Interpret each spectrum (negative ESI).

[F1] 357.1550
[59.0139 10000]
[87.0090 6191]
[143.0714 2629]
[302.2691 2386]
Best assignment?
The ion is C17H25O8-. Retention 10.3 min. Collision energy 30.
Peak formulas, by exact mass: 143.0714 = C7H11O3- | 87.0090 = C3H3O3- | 59.0139 = C2H3O2-

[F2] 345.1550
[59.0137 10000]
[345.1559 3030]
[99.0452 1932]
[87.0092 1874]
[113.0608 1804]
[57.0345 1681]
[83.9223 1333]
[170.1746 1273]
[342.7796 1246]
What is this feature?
The ion is C16H25O8-. Retention 10.3 min. Collision energy 30.
Peak formulas, by exact mass: 345.1559 = C16H25O8- precursor | 113.0608 = C6H9O2- | 99.0452 = C5H7O2- | 87.0092 = C3H3O3- | 59.0137 = C2H3O2- | 57.0345 = C3H5O-

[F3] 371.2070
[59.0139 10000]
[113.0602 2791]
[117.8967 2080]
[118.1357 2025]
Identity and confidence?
The ion is C19H31O7-. Retention 10.2 min. Collision energy 30.
Peak formulas, by exact mass: 113.0602 = C6H9O2- | 59.0139 = C2H3O2-

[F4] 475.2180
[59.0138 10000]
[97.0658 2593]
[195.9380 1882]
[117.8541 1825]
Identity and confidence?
The ion is C22H35O11-. This ion alone may not settle the call. Retention 10.2 min. Collision energy 30.
Peak formulas, by exact mass: 97.0658 = C6H9O- | 59.0138 = C2H3O2-

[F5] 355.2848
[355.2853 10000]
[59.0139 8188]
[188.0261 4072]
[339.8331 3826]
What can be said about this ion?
The ion is C21H39O4-. Retention 10.2 min. Collision energy 30.
Peak formulas, by exact mass: 355.2853 = C21H39O4- precursor | 59.0139 = C2H3O2-

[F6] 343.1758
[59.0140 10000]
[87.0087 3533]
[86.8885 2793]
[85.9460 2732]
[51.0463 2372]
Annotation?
The ion is C17H27O7-. Retention 10.3 min. Collision energy 30.
Peak formulas, by exact mass: 87.0087 = C3H3O3- | 59.0140 = C2H3O2-

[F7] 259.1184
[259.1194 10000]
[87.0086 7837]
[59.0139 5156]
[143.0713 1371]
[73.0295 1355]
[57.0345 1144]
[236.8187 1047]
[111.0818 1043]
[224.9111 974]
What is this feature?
The ion is C12H19O6-. Retention 10.3 min. Collision energy 30.
Peak formulas, by exact mass: 259.1194 = C12H19O6- precursor | 143.0713 = C7H11O3- (C5H8O3 lost) | 111.0818 = C7H11O- (C5H8O5 lost) | 87.0086 = C3H3O3- (C9H16O3 lost) | 73.0295 = C3H5O2- (C9H14O4 lost) | 59.0139 = C2H3O2- | 57.0345 = C3H5O-

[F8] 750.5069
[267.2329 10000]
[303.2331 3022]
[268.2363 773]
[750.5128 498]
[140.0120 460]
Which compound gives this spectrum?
[M-H]- of PE 17:1_20:4, C42H74NO8P (rule-based lipid annotation). Double-bond positions are not determined. Retention 10.3 min. Collision energy 30.
Peak formulas, by exact mass: 750.5128 = C42H73NO8P- precursor | 303.2331 = C20H31O2- | 267.2329 = C17H31O2- | 140.0120 = C2H7NO4P-

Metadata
Species: Caenorhabditis elegans
MS platform: Thermo Orbitrap ID-X Tribrid
Study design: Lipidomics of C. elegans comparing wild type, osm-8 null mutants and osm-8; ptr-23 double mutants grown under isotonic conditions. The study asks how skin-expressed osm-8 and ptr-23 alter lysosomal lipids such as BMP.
Sample metadata: material: whole worms (day 1 adults); genotype: osm-8(dr170) mutant; method: negative mode lipidomics, C18; time: day 1 adult; medium: NGM plates with OP50, 51 mM NaCl
Study: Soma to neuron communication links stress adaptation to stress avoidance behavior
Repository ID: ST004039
